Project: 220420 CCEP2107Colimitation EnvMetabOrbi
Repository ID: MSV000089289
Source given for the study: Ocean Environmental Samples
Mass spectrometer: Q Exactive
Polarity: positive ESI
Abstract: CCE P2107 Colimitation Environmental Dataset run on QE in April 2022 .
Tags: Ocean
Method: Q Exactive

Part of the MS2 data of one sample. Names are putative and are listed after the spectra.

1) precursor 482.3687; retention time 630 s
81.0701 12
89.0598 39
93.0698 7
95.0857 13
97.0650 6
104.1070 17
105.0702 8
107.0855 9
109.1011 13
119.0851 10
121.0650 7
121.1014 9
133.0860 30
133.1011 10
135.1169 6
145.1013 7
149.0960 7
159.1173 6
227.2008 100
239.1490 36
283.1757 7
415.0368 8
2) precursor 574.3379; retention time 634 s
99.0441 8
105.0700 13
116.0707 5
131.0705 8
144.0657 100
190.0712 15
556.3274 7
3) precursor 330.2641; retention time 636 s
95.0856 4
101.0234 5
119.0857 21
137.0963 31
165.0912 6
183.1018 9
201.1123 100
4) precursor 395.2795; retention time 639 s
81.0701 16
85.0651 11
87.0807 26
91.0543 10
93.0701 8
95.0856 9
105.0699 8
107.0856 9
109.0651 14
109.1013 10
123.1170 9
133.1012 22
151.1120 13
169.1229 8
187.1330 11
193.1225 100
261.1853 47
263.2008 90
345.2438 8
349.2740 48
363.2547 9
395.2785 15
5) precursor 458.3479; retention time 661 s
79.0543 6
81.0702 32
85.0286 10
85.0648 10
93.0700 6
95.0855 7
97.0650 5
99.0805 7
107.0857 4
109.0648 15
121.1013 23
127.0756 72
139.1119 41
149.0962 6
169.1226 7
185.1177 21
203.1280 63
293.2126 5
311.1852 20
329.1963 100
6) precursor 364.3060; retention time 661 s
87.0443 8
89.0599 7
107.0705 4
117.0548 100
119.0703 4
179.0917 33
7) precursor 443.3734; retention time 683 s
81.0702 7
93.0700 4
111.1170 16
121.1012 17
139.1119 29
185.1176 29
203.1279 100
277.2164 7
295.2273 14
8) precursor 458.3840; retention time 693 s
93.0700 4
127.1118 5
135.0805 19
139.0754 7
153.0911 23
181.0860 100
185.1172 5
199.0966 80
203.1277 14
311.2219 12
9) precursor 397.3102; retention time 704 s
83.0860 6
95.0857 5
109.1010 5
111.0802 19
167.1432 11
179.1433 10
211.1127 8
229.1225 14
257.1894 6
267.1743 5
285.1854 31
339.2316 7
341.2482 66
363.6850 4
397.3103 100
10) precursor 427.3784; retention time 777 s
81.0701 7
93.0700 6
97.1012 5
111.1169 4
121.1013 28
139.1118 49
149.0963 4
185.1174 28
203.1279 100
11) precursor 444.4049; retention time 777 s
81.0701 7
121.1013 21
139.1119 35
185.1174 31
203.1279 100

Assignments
1 (482.3687): Ion C24H52NO8+, likely [M+NH4]+ of C24H48O8; structure open.
Possible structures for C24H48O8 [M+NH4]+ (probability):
  CCCCCCCCCCCC(=O)OCCOCCOCCOCCOCCOCCO 0.44
  none of these 0.56
Peaks:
  283.1757 = C12H27O7+
  239.1490 = C10H23O6+
  227.2008 = C14H27O2+
  159.1173 = C12H15+
  149.0960 = C10H13O+
  135.1169 = C10H15+
  121.0650 = C8H9O+
  119.0851 = C9H11+
  109.1011 = C8H13+
  107.0855 = C8H11+
  105.0702 = C8H9+
  97.0650 = C6H9O+
  95.0857 = C7H11+
  93.0698 = C7H9+
  89.0598 = C4H9O2+
  81.0701 = C6H9+
2 (574.3379): The ion is C32H48NO8+.
Peaks:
  556.3274 = C32H46NO7+ (loss of H2O)
  190.0712 = C7H12NO5+
  144.0657 = C6H10NO3+
  131.0705 = C6H11O3+
  116.0707 = C5H10NO2+
  105.0700 = C8H9+
  99.0441 = C5H7O2+
3 (330.2641): The ion is C18H36NO4+.
Peaks:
  201.1123 = C10H17O4+
  165.0912 = C10H13O2+
  137.0963 = C9H13O+
  119.0857 = C9H11+
  101.0234 = C4H5O3+
  95.0856 = C7H11+
4 (395.2795): The ion is C23H39O5+.
Peaks:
  395.2785 = C23H39O5+ (precursor)
  349.2740 = C22H37O3+ (loss of CH2O2)
  263.2008 = C17H27O2+
  261.1853 = C17H25O2+
  193.1225 = C12H17O2+
  187.1330 = C10H19O3+
  169.1229 = C10H17O2+
  151.1120 = C10H15O+
  123.1170 = C9H15+
  109.1013 = C8H13+
  109.0651 = C7H9O+
  107.0856 = C8H11+
  105.0699 = C8H9+
  95.0856 = C7H11+
  93.0701 = C7H9+
  91.0543 = C7H7+
  87.0807 = C5H11O+
  85.0651 = C5H9O+
  81.0701 = C6H9+
5 (458.3479): Ion C25H48NO6+, likely [M+NH4]+ of C25H44O6; structure open.
Peaks:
  329.1963 = C17H29O6+
  203.1280 = C10H19O4+
  185.1177 = C10H17O3+
  169.1226 = C10H17O2+
  149.0962 = C10H13O+
  139.1119 = C9H15O+
  127.0756 = C7H11O2+
  109.0648 = C7H9O+
  107.0857 = C8H11+
  99.0805 = C6H11O+
  97.0650 = C6H9O+
  95.0855 = C7H11+
  93.0700 = C7H9+
  85.0648 = C5H9O+
  85.0286 = C4H5O2+
  81.0702 = C6H9+
  79.0543 = C6H7+
6 (364.3060): The ion is C19H42NO5+.
Peaks:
  179.0917 = C7H15O5+
  119.0703 = C5H11O3+
  117.0548 = C5H9O3+
  107.0705 = C4H11O3+
  87.0443 = C4H7O2+
7 (443.3734): Ion C26H51O5+, likely [M+H]+ of C26H50O5; structure open.
Peaks:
  203.1279 = C10H19O4+
  185.1176 = C10H17O3+
  139.1119 = C9H15O+
  111.1170 = C8H15+
  93.0700 = C7H9+
  81.0702 = C6H9+
8 (458.3840): The ion is C26H52NO5+. Likely class: Fatty Acyls.
Peaks:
  203.1277 = C10H19O4+
  199.0966 = C10H15O4+
  185.1172 = C10H17O3+
  181.0860 = C10H13O3+
  153.0911 = C9H13O2+
  139.0754 = C8H11O2+
  135.0805 = C9H11O+
  127.1118 = C8H15O+
  93.0700 = C7H9+
9 (397.3102): Tentative composition C27H41O2+.
Peaks:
  397.3103 = C27H41O2+ (precursor)
  341.2482 = C23H33O2+ (loss of C4H8)
  339.2316 = C23H31O2+ (loss of C4H10)
  285.1854 = C19H25O2+
  267.1743 = C19H23O+
  257.1894 = C18H25O+
  229.1225 = C15H17O2+
  211.1127 = C15H15O+
  179.1433 = C12H19O+
  167.1432 = C11H19O+
  111.0802 = C7H11O+
  109.1010 = C8H13+
  95.0857 = C7H11+
  83.0860 = C6H11+
10 (427.3784): Ion C26H51O4+, likely [M+H]+ of C26H50O4; structure open.
Possible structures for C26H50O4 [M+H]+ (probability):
  bis (2ethylhexyl) sebacate, CCCCC(CC)COC(=O)CCCCCCCCC(=O)OCC(CC)CCCC 0.23
  Dioctyl sebacate, CCCCCCCCOC(=O)CCCCCCCCC(=O)OCCCCCCCC 0.09
  10-O-(2-ethylhexyl) 1-O-octyl decanedioate, CCCCCCCCOC(=O)CCCCCCCCC(=O)OCC(CC)CCCC 0.05
  bis(6-methylheptyl) decanedioate, CC(C)CCCCCOC(=O)CCCCCCCCC(=O)OCCCCCC(C)C 0.04
  none of these 0.59
Peaks:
  203.1279 = C10H19O4+
  185.1174 = C10H17O3+
  149.0963 = C10H13O+
  139.1118 = C9H15O+
  111.1169 = C8H15+
  97.1012 = C7H13+
  93.0700 = C7H9+
  81.0701 = C6H9+
11 (444.4049): The ion is C26H54NO4+. Likely class: Fatty Acyls.
Peaks:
  203.1279 = C10H19O4+
  185.1174 = C10H17O3+
  139.1119 = C9H15O+
  81.0701 = C6H9+
